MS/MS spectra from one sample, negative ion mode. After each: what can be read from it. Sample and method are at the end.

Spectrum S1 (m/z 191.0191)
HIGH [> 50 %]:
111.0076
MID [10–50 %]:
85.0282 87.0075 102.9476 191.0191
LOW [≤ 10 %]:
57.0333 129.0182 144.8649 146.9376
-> Peaks explained: 111.0076 C5H3O3-, 87.0075 C3H3O3-. Citric acid, C6H8O7, [M-H]-, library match (level 2). SMILES O=C(O)CC(O)(CC(=O)O)C(=O)O. Belongs to Organic acids and derivatives / Carboxylic acids and derivatives. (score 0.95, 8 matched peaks). Observed at 674 s. Collision energy 30.

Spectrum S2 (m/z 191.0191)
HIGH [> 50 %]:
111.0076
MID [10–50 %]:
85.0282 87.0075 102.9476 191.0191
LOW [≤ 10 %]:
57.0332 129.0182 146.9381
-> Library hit: Citric acid; C6H8O7; [M-H]-; O=C(O)CC(O)(CC(=O)O)C(=O)O. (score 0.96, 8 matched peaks). Observed at 678 s. Collision energy 30.

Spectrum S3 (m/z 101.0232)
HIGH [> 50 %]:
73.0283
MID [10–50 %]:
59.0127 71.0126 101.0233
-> Composition C4H5O3-; not identified further. Observed at 679 s. Collision energy 30.

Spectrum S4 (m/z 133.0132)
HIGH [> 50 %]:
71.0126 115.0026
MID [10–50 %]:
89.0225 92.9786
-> Composition C4H5O5-; not identified further. Observed at 680 s. Collision energy 30.

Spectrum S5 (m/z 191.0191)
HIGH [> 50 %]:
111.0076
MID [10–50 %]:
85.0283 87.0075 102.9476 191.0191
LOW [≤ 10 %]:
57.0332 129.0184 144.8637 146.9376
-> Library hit: Citric acid; C6H8O7; [M-H]-; O=C(O)CC(O)(CC(=O)O)C(=O)O. (Organic acids and derivatives > Carboxylic acids and derivatives). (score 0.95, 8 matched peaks). Observed at 681 s. Collision energy 30.

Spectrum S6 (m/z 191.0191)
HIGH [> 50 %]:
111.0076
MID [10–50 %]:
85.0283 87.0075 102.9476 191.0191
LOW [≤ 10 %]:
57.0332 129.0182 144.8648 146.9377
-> Assigned ions: 111.0076 C5H3O3-, 87.0075 C3H3O3-, 85.0283 C4H5O2-. Putatively Citric acid (C6H8O7, [M-H]-): O=C(O)CC(O)(CC(=O)O)C(=O)O Stereochemistry is not determined. (Organic acids and derivatives / Carboxylic acids and derivatives). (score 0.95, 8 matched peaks). Observed at 685 s. Collision energy 30.

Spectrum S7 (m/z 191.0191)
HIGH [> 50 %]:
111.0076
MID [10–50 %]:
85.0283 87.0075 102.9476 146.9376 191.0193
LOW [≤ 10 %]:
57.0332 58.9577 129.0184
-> [M-H]-, C6H8O7, O=C(O)CC(O)(CC(=O)O)C(=O)O, Citric acid [level 2]. Class: Carboxylic acids and derivatives. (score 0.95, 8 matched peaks). Observed at 689 s. Collision energy 30.

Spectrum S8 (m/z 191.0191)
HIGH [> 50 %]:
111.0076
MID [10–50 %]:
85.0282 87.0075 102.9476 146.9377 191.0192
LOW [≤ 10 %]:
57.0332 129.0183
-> Neutral formula C6H8O7 ([M-H]-); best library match Citric acid, SMILES O=C(O)CC(O)(CC(=O)O)C(=O)O. (Organic acids and derivatives > Carboxylic acids and derivatives). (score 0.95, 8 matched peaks). Observed at 692 s. Collision energy 30.

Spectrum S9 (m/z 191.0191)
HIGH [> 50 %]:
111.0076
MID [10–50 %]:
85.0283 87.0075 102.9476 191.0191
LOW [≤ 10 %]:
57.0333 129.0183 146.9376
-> Main product ions: 111.0076 C5H3O3-, 87.0075 C3H3O3-. Level 2: Citric acid | C6H8O7 | [M-H]- | OC(=O)CC(O)(CC(=O)O)C(=O)O No standard was run, so an isomer is possible. Compound class: Organic acids and derivatives / Carboxylic acids and derivatives. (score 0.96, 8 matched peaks). Observed at 696 s. Collision energy 30.

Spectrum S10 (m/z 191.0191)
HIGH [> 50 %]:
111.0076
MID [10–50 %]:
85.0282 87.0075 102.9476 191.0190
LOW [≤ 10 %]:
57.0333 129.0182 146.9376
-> Main product ions: 129.0182 C5H5O4-, 111.0076 C5H3O3-, 87.0075 C3H3O3-, 85.0282 C4H5O2-. Neutral formula C6H8O7 ([M-H]-); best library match Citric acid, SMILES O=C(O)CC(O)(CC(=O)O)C(=O)O. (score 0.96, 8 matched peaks). Observed at 700 s. Collision energy 30.

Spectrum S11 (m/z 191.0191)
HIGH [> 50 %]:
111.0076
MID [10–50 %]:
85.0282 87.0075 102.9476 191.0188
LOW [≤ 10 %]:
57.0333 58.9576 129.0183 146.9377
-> Assigned ions: 111.0076 C5H3O3-, 87.0075 C3H3O3-, 85.0282 C4H5O2-. [M-H]-, C6H8O7, O=C(O)CC(O)(CC(=O)O)C(=O)O, Citric acid [level 2]. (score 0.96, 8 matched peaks). Observed at 703 s. Collision energy 30.

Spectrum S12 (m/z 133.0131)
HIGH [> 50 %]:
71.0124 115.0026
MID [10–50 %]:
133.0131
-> Composition C4H5O5-; not identified further. Observed at 703 s. Collision energy 30.

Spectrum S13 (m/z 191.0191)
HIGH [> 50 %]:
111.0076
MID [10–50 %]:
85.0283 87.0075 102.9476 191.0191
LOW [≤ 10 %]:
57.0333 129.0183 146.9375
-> Assigned ions: 129.0183 C5H5O4-, 111.0076 C5H3O3-, 87.0075 C3H3O3-, 85.0283 C4H5O2-. [M-H]-, C6H8O7, O=C(O)CC(O)(CC(=O)O)C(=O)O, Citric acid [level 2]. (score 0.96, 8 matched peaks). Observed at 706 s. Collision energy 30.

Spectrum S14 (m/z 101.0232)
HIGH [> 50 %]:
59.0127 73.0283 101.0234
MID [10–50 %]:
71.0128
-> Fragments: 73.0283 C3H5O2-, 71.0128 C3H3O2-, 59.0127 C2H3O2-. Composition C4H5O3-; not identified further. Observed at 710 s. Collision energy 30.

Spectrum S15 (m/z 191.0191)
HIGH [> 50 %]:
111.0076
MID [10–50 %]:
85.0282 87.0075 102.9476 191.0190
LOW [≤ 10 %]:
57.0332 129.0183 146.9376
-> [M-H]-, C6H8O7, O=C(O)CC(O)(CC(=O)O)C(=O)O, Citric acid [level 2]. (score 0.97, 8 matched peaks). Observed at 710 s. Collision energy 30.

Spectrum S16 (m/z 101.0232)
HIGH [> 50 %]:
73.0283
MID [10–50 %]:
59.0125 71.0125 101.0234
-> Composition C4H5O3-; not identified further. Observed at 714 s. Collision energy 30.

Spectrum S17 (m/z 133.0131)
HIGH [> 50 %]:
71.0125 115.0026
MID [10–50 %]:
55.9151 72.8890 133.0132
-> Composition C4H5O5-; not identified further. Observed at 714 s. Collision energy 30.

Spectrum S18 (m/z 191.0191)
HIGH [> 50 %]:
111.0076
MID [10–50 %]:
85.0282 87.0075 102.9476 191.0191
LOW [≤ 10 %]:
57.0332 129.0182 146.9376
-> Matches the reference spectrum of Citric acid. Formula C6H8O7, ion [M-H]-, structure O=C(O)CC(O)(CC(=O)O)C(=O)O. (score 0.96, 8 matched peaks). Observed at 714 s. Collision energy 30.

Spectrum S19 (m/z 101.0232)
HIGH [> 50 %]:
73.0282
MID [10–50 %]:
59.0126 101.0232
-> Peaks explained: 73.0282 C3H5O2-, 59.0126 C2H3O2-. Composition C4H5O3-; not identified further. Observed at 717 s. Collision energy 30.

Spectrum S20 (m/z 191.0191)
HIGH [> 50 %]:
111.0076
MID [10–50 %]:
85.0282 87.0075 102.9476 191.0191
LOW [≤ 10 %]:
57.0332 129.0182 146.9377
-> C6H8O7, seen as [M-H]-. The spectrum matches Citric acid, O=C(O)C(O)(CC(=O)O)CC(=O)O (MSI level 2). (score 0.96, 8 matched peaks). Observed at 717 s. Collision energy 30.

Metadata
Sample origin: Arabidopsis thaliana
Mass spectrometer: Thermo Q Exactive HF hybrid Orbitrap
Material: plant tissue
Method: HILIC amide, negative mode
Project: Arabidopsis Nit1 knockout metabolomics
